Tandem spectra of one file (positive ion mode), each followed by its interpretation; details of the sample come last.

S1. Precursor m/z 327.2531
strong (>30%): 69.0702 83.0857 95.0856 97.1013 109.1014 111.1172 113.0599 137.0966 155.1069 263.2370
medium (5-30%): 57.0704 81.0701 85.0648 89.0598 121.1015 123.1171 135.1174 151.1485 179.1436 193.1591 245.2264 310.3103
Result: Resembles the [M+H]+ spectrum of FA 18:2 (m/z 281.2475); the precursor differs by +CH2O2. Formula C19H34O4, [M+H]+. The link is tentative. Elutes at 5.2 min.
Annotated peaks: 263.2370 = C18H31O+ loss of CH2O2 + H2O | 245.2264 = C18H29+ loss of CH6O4 | 193.1591 = C13H21O+ | 179.1436 = C12H19O+ | 155.1069 = C9H15O2+ | 151.1485 = C11H19+ | 137.0966 = C9H13O+ | 135.1174 = C10H15+ | 123.1171 = C9H15+ | 113.0599 = C6H9O2+ | 111.1172 = C8H15+ | 109.1014 = C8H13+ | 97.1013 = C7H13+ | 95.0856 = C7H11+ | 83.0857 = C6H11+ | 81.0701 = C6H9+ | 69.0702 = C5H9+ | 57.0704 = C4H9+

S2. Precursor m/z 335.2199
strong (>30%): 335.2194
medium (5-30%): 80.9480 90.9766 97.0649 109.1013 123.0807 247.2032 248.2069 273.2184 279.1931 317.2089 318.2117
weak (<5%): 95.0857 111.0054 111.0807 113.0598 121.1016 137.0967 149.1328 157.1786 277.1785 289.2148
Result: Likely formula C18H32O4 ([M+Na]+, ion C18H32NaO4+). Elutes at 4.7 min.
Annotated peaks: 335.2194 = C18H32NaO4+ (precursor) | 317.2089 = C18H30NaO3+ loss of H2O | 289.2148 = C17H30NaO2+ loss of CH2O2 | 279.1931 = C15H28NaO3+ loss of C3H4O | 277.1785 = C15H26NaO3+ loss of C3H6O | 273.2184 = C17H30NaO+ loss of CH2O3 | 247.2032 = C15H28NaO+ loss of C3H4O3 | 149.1328 = C11H17+ | 137.0967 = C9H13O+ | 113.0598 = C6H9O2+ | 111.0807 = C7H11O+ | 111.0054 = C3H4NaO3+ | 109.1013 = C8H13+ | 97.0649 = C6H9O+ | 95.0857 = C7H11+

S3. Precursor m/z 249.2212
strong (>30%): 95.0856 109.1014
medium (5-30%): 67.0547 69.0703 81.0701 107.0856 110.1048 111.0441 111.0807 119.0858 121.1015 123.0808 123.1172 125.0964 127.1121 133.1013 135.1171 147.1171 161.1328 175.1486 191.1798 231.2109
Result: The ion is C17H29O+. Elutes at 4.7 min.
Annotated peaks: 231.2109 = C17H27+ loss of H2O | 191.1798 = C14H23+ loss of C3H6O | 175.1486 = C13H19+ loss of C4H10O | 161.1328 = C12H17+ loss of C5H12O | 147.1171 = C11H15+ | 135.1171 = C10H15+ | 133.1013 = C10H13+ | 127.1121 = C8H15O+ | 125.0964 = C8H13O+ | 123.1172 = C9H15+ | 119.0858 = C9H11+ | 111.0807 = C7H11O+ | 109.1014 = C8H13+ | 107.0856 = C8H11+ | 95.0856 = C7H11+ | 81.0701 = C6H9+ | 69.0703 = C5H9+ | 67.0547 = C5H7+

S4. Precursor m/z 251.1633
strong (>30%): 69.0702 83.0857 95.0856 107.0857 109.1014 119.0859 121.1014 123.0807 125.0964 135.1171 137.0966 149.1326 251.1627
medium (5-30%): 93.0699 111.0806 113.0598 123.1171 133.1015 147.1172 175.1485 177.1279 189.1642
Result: Likely formula C15H22O3 ([M+H]+, ion C15H23O3+). Elutes at 4.3 min.
Annotated peaks: 251.1627 = C15H23O3+ (precursor) | 189.1642 = C14H21+ loss of CH2O3 | 177.1279 = C12H17O+ loss of C3H6O2 | 175.1485 = C13H19+ loss of C2H4O3 | 149.1326 = C11H17+ | 147.1172 = C11H15+ | 137.0966 = C9H13O+ | 135.1171 = C10H15+ | 133.1015 = C10H13+ | 125.0964 = C8H13O+ | 123.1171 = C9H15+ | 119.0859 = C9H11+ | 113.0598 = C6H9O2+ | 111.0806 = C7H11O+ | 109.1014 = C8H13+ | 107.0857 = C8H11+ | 95.0856 = C7H11+ | 93.0699 = C7H9+ | 83.0857 = C6H11+ | 69.0702 = C5H9+

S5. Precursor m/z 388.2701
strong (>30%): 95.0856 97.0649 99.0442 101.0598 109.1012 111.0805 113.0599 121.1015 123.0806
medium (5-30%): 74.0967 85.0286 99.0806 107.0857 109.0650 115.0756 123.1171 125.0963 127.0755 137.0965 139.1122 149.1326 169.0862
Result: The ion is C20H38NO6+. Elutes at 4.1 min.
Annotated peaks: 169.0862 = C9H13O3+ | 149.1326 = C11H17+ | 139.1122 = C9H15O+ | 137.0965 = C9H13O+ | 127.0755 = C7H11O2+ | 125.0963 = C8H13O+ | 123.1171 = C9H15+ | 115.0756 = C6H11O2+ | 113.0599 = C6H9O2+ | 111.0805 = C7H11O+ | 109.1012 = C8H13+ | 109.0650 = C7H9O+ | 107.0857 = C8H11+ | 101.0598 = C5H9O2+ | 99.0806 = C6H11O+ | 99.0442 = C5H7O2+ | 97.0649 = C6H9O+ | 95.0856 = C7H11+ | 85.0286 = C4H5O2+

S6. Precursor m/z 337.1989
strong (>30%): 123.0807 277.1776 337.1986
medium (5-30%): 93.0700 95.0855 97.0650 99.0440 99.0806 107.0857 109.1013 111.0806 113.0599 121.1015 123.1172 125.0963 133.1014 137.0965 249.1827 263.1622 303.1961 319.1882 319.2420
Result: The ion is C17H30NaO5+. Another ion of the same compound would help confirm this. Elutes at 4.3 min.
Annotated peaks: 337.1986 = C17H30NaO5+ (precursor) | 319.1882 = C17H28NaO4+ loss of H2O | 277.1776 = C15H26NaO3+ loss of C2H4O2 | 263.1622 = C14H24NaO3+ loss of C3H6O2 | 249.1827 = C14H26NaO2+ loss of C3H4O3 | 137.0965 = C9H13O+ | 133.1014 = C10H13+ | 125.0963 = C8H13O+ | 123.1172 = C9H15+ | 113.0599 = C6H9O2+ | 111.0806 = C7H11O+ | 109.1013 = C8H13+ | 107.0857 = C8H11+ | 99.0806 = C6H11O+ | 99.0440 = C5H7O2+ | 97.0650 = C6H9O+ | 95.0855 = C7H11+ | 93.0700 = C7H9+

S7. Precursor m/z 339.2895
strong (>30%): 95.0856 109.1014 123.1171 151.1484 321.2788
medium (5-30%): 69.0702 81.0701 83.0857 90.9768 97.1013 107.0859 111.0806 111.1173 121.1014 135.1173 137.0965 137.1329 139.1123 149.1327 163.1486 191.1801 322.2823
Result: Level 3: related to FA 18:2, with +C3H6O (+58.0419 Da). So [M+H]+ of C21H38O3. Treat the relationship as a lead only. Elutes at 6.0 min.
Annotated peaks: 321.2788 = C21H37O2+ loss of H2O | 163.1486 = C12H19+ | 151.1484 = C11H19+ | 149.1327 = C11H17+ | 139.1123 = C9H15O+ | 137.1329 = C10H17+ | 137.0965 = C9H13O+ | 135.1173 = C10H15+ | 123.1171 = C9H15+ | 111.1173 = C8H15+ | 111.0806 = C7H11O+ | 109.1014 = C8H13+ | 107.0859 = C8H11+ | 97.1013 = C7H13+ | 95.0856 = C7H11+ | 83.0857 = C6H11+ | 81.0701 = C6H9+ | 69.0702 = C5H9+

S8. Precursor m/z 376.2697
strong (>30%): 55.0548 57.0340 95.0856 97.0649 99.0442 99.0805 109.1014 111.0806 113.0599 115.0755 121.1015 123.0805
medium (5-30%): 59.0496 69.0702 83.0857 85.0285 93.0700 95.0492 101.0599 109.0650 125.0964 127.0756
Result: Likely formula C19H34O6 ([M+NH4]+, ion C19H38NO6+). Elutes at 4.2 min.
Annotated peaks: 127.0756 = C7H11O2+ | 125.0964 = C8H13O+ | 115.0755 = C6H11O2+ | 113.0599 = C6H9O2+ | 111.0806 = C7H11O+ | 109.1014 = C8H13+ | 109.0650 = C7H9O+ | 101.0599 = C5H9O2+ | 99.0805 = C6H11O+ | 99.0442 = C5H7O2+ | 97.0649 = C6H9O+ | 95.0856 = C7H11+ | 95.0492 = C6H7O+ | 93.0700 = C7H9+ | 85.0285 = C4H5O2+ | 83.0857 = C6H11+ | 69.0702 = C5H9+ | 59.0496 = C3H7O+ | 57.0340 = C3H5O+ | 55.0548 = C4H7+

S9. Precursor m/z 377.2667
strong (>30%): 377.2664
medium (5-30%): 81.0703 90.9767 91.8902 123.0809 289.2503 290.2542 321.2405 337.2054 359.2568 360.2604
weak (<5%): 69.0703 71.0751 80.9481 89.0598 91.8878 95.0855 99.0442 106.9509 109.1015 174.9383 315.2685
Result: Likely formula C21H38O4 ([M+Na]+, ion C21H38NaO4+). Elutes at 5.5 min.
Annotated peaks: 377.2664 = C21H38NaO4+ (precursor) | 359.2568 = C21H36NaO3+ loss of H2O | 321.2405 = C18H34NaO3+ loss of C3H4O | 289.2503 = C18H34NaO+ loss of C3H4O3 | 109.1015 = C8H13+ | 99.0442 = C5H7O2+ | 95.0855 = C7H11+ | 81.0703 = C6H9+ | 69.0703 = C5H9+

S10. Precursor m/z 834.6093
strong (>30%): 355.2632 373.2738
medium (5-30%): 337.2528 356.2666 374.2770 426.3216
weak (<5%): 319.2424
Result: The ion is C48H84NO10+. Elutes at 4.3 min.
Annotated peaks: 426.3216 = C24H44NO5+ | 373.2738 = C24H37O3+ | 355.2632 = C24H35O2+ | 337.2528 = C24H33O+ | 319.2424 = C24H31+

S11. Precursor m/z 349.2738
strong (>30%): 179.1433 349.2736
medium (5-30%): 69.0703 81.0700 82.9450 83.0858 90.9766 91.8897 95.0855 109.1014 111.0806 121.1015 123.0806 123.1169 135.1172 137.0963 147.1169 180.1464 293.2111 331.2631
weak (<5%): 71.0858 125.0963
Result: The ion is C22H37O3+. Elutes at 5.9 min.
Annotated peaks: 349.2736 = C22H37O3+ (precursor) | 331.2631 = C22H35O2+ loss of H2O | 293.2111 = C18H29O3+ loss of C4H8 | 179.1433 = C12H19O+ | 147.1169 = C11H15+ | 137.0963 = C9H13O+ | 135.1172 = C10H15+ | 125.0963 = C8H13O+ | 123.1169 = C9H15+ | 111.0806 = C7H11O+ | 109.1014 = C8H13+ | 95.0855 = C7H11+ | 83.0858 = C6H11+ | 81.0700 = C6H9+ | 71.0858 = C5H11+ | 69.0703 = C5H9+

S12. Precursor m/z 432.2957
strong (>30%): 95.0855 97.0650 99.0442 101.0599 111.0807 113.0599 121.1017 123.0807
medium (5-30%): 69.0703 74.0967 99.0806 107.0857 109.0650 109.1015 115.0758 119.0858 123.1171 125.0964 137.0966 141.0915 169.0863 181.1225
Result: The ion is C22H42NO7+. Elutes at 4.4 min.
Annotated peaks: 181.1225 = C11H17O2+ | 169.0863 = C9H13O3+ | 141.0915 = C8H13O2+ | 137.0966 = C9H13O+ | 125.0964 = C8H13O+ | 123.1171 = C9H15+ | 119.0858 = C9H11+ | 115.0758 = C6H11O2+ | 113.0599 = C6H9O2+ | 111.0807 = C7H11O+ | 109.1015 = C8H13+ | 109.0650 = C7H9O+ | 107.0857 = C8H11+ | 101.0599 = C5H9O2+ | 99.0806 = C6H11O+ | 99.0442 = C5H7O2+ | 97.0650 = C6H9O+ | 95.0855 = C7H11+ | 69.0703 = C5H9+

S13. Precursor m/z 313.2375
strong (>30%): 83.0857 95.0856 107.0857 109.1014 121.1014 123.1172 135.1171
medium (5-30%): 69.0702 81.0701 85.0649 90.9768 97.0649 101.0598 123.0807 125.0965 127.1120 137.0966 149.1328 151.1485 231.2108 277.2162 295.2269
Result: The ion is C18H33O4+. Elutes at 4.9 min.
Annotated peaks: 295.2269 = C18H31O3+ loss of H2O | 277.2162 = C18H29O2+ loss of 2 H2O | 231.2108 = C17H27+ loss of CH6O4 | 151.1485 = C11H19+ | 149.1328 = C11H17+ | 137.0966 = C9H13O+ | 135.1171 = C10H15+ | 127.1120 = C8H15O+ | 125.0965 = C8H13O+ | 123.1172 = C9H15+ | 109.1014 = C8H13+ | 107.0857 = C8H11+ | 101.0598 = C5H9O2+ | 97.0649 = C6H9O+ | 95.0856 = C7H11+ | 85.0649 = C5H9O+ | 83.0857 = C6H11+ | 81.0701 = C6H9+ | 69.0702 = C5H9+

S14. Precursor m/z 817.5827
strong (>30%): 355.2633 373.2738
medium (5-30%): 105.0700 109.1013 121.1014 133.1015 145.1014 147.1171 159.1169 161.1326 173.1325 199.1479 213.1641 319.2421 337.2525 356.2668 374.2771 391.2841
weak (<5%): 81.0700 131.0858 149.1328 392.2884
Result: The ion is C48H81O10+. Likely class: Steroids and steroid derivatives. Elutes at 4.1 min.
Annotated peaks: 391.2841 = C24H39O4+ | 373.2738 = C24H37O3+ | 355.2633 = C24H35O2+ | 337.2525 = C24H33O+ | 319.2421 = C24H31+ | 213.1641 = C16H21+ | 199.1479 = C15H19+ | 173.1325 = C13H17+ | 161.1326 = C12H17+ | 159.1169 = C12H15+ | 149.1328 = C11H17+ | 147.1171 = C11H15+ | 145.1014 = C11H13+ | 133.1015 = C10H13+ | 131.0858 = C10H11+ | 109.1013 = C8H13+ | 105.0700 = C8H9+ | 81.0700 = C6H9+
Ranked candidates for C24H40O5 [2M+H]+: 0.30 Muricholic acid, CC(CCC(=O)O)C1CCC2C3C(O)C(O)C4CC(O)CCC4(C)C3CCC12C | 0.70 none of these

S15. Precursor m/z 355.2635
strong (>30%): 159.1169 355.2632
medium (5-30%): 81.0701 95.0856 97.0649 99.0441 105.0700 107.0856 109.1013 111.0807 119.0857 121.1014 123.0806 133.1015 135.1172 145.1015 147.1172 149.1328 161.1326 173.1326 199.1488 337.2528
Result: Tentative composition C24H35O2+. Co-elutes with S14, which gives this ion as a fragment: possibly formed in the source. Elutes at 4.1 min.
Annotated peaks: 355.2632 = C24H35O2+ (precursor) | 337.2528 = C24H33O+ loss of H2O | 199.1488 = C15H19+ | 173.1326 = C13H17+ | 161.1326 = C12H17+ | 159.1169 = C12H15+ | 149.1328 = C11H17+ | 147.1172 = C11H15+ | 145.1015 = C11H13+ | 135.1172 = C10H15+ | 133.1015 = C10H13+ | 119.0857 = C9H11+ | 111.0807 = C7H11O+ | 109.1013 = C8H13+ | 107.0856 = C8H11+ | 105.0700 = C8H9+ | 99.0441 = C5H7O2+ | 97.0649 = C6H9O+ | 95.0856 = C7H11+ | 81.0701 = C6H9+

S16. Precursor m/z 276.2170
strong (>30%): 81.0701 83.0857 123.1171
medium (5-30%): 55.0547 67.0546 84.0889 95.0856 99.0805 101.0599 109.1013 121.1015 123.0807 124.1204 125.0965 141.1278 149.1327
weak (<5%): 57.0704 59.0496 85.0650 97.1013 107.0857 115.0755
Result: Likely formula C14H26O4 ([M+NH4]+, ion C14H30NO4+). Elutes at 4.1 min.
Annotated peaks: 149.1327 = C11H17+ | 141.1278 = C9H17O+ | 125.0965 = C8H13O+ | 123.1171 = C9H15+ | 115.0755 = C6H11O2+ | 109.1013 = C8H13+ | 107.0857 = C8H11+ | 101.0599 = C5H9O2+ | 99.0805 = C6H11O+ | 97.1013 = C7H13+ | 95.0856 = C7H11+ | 85.0650 = C5H9O+ | 83.0857 = C6H11+ | 81.0701 = C6H9+ | 67.0546 = C5H7+ | 59.0496 = C3H7O+ | 57.0704 = C4H9+ | 55.0547 = C4H7+

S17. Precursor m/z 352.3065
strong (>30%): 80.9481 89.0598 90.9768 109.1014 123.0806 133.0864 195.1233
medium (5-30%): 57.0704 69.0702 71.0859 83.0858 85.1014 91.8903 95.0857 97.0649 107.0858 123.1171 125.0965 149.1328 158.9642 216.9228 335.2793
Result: Likely formula C18H38O5 ([M+NH4]+, ion C18H42NO5+). Likely class: Organooxygen compounds. Elutes at 5.4 min.
Annotated peaks: 335.2793 = C18H39O5+ loss of NH3 | 195.1233 = C8H19O5+ | 149.1328 = C11H17+ | 125.0965 = C8H13O+ | 123.1171 = C9H15+ | 109.1014 = C8H13+ | 107.0858 = C8H11+ | 97.0649 = C6H9O+ | 95.0857 = C7H11+ | 85.1014 = C6H13+ | 83.0858 = C6H11+ | 71.0859 = C5H11+ | 69.0702 = C5H9+ | 57.0704 = C4H9+

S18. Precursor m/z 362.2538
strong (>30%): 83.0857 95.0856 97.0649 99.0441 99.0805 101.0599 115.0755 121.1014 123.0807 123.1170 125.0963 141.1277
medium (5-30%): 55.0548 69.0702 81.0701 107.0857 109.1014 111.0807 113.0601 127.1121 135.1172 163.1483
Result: Likely formula C18H32O6 ([M+NH4]+, ion C18H36NO6+). Elutes at 4.1 min.
Annotated peaks: 163.1483 = C12H19+ | 141.1277 = C9H17O+ | 135.1172 = C10H15+ | 127.1121 = C8H15O+ | 125.0963 = C8H13O+ | 123.1170 = C9H15+ | 115.0755 = C6H11O2+ | 113.0601 = C6H9O2+ | 111.0807 = C7H11O+ | 109.1014 = C8H13+ | 107.0857 = C8H11+ | 101.0599 = C5H9O2+ | 99.0805 = C6H11O+ | 99.0441 = C5H7O2+ | 97.0649 = C6H9O+ | 95.0856 = C7H11+ | 83.0857 = C6H11+ | 81.0701 = C6H9+ | 69.0702 = C5H9+ | 55.0548 = C4H7+

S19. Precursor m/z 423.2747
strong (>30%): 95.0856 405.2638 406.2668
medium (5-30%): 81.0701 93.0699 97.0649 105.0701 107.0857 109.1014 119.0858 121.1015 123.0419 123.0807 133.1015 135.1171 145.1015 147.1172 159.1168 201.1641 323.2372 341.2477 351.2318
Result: Likely formula C24H38O6 ([M+H]+, ion C24H39O6+). Elutes at 4.2 min.
Annotated peaks: 405.2638 = C24H37O5+ loss of H2O | 351.2318 = C24H31O2+ loss of H8O4 | 341.2477 = C23H33O2+ loss of CH6O4 | 323.2372 = C23H31O+ | 201.1641 = C15H21+ | 159.1168 = C12H15+ | 147.1172 = C11H15+ | 145.1015 = C11H13+ | 135.1171 = C10H15+ | 133.1015 = C10H13+ | 119.0858 = C9H11+ | 109.1014 = C8H13+ | 107.0857 = C8H11+ | 105.0701 = C8H9+ | 97.0649 = C6H9O+ | 95.0856 = C7H11+ | 93.0699 = C7H9+ | 81.0701 = C6H9+

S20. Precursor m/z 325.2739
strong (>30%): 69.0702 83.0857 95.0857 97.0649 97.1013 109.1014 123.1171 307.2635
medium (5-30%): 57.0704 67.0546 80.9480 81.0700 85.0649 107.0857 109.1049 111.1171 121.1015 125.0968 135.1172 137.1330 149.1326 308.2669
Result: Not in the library, but it fragments like FA 16:1 offset by +70.0419 = +C4H6O. That gives C20H36O3 ([M+H]+). The link is tentative. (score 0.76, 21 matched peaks). Elutes at 5.6 min.
Annotated peaks: 307.2635 = C20H35O2+ loss of H2O | 149.1326 = C11H17+ | 137.1330 = C10H17+ | 135.1172 = C10H15+ | 125.0968 = C8H13O+ | 123.1171 = C9H15+ | 111.1171 = C8H15+ | 109.1014 = C8H13+ | 107.0857 = C8H11+ | 97.1013 = C7H13+ | 97.0649 = C6H9O+ | 95.0857 = C7H11+ | 85.0649 = C5H9O+ | 83.0857 = C6H11+ | 81.0700 = C6H9+ | 69.0702 = C5H9+ | 67.0546 = C5H7+ | 57.0704 = C4H9+

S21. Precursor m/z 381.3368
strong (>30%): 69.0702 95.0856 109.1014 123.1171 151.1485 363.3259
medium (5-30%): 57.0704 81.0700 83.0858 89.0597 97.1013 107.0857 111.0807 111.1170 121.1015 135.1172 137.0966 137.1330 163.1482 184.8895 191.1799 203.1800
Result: The ion is C24H45O3+. Elutes at 6.7 min.
Annotated peaks: 363.3259 = C24H43O2+ loss of H2O | 203.1800 = C15H23+ | 191.1799 = C14H23+ | 163.1482 = C12H19+ | 151.1485 = C11H19+ | 137.1330 = C10H17+ | 137.0966 = C9H13O+ | 135.1172 = C10H15+ | 123.1171 = C9H15+ | 111.1170 = C8H15+ | 111.0807 = C7H11O+ | 109.1014 = C8H13+ | 107.0857 = C8H11+ | 97.1013 = C7H13+ | 95.0856 = C7H11+ | 83.0858 = C6H11+ | 81.0700 = C6H9+ | 69.0702 = C5H9+ | 57.0704 = C4H9+

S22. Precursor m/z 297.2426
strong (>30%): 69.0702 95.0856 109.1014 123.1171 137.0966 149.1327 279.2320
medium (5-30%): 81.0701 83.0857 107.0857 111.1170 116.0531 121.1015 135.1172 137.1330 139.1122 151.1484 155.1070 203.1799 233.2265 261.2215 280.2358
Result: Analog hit: FA 18:1 | [M+H-H2O]+ | delta +31.9898 | +O2. Ion formula C18H33O3+. The link is tentative. Elutes at 5.4 min.
Annotated peaks: 279.2320 = C18H31O2+ loss of H2O | 155.1070 = C9H15O2+ | 151.1484 = C11H19+ | 149.1327 = C11H17+ | 139.1122 = C9H15O+ | 137.1330 = C10H17+ | 135.1172 = C10H15+ | 123.1171 = C9H15+ | 111.1170 = C8H15+ | 109.1014 = C8H13+ | 107.0857 = C8H11+ | 95.0856 = C7H11+ | 83.0857 = C6H11+ | 81.0701 = C6H9+ | 69.0702 = C5H9+

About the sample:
Organism or sample type: Mus musculus
Acquired on: Q Exactive
Preparation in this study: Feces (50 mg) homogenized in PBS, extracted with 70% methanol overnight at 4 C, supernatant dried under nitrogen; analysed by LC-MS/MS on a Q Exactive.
Sample metadata: material: feces; treatment: mono-colonized with Bacteroides uniformis
Dataset: Mono-Colonized GF Reporter Mice
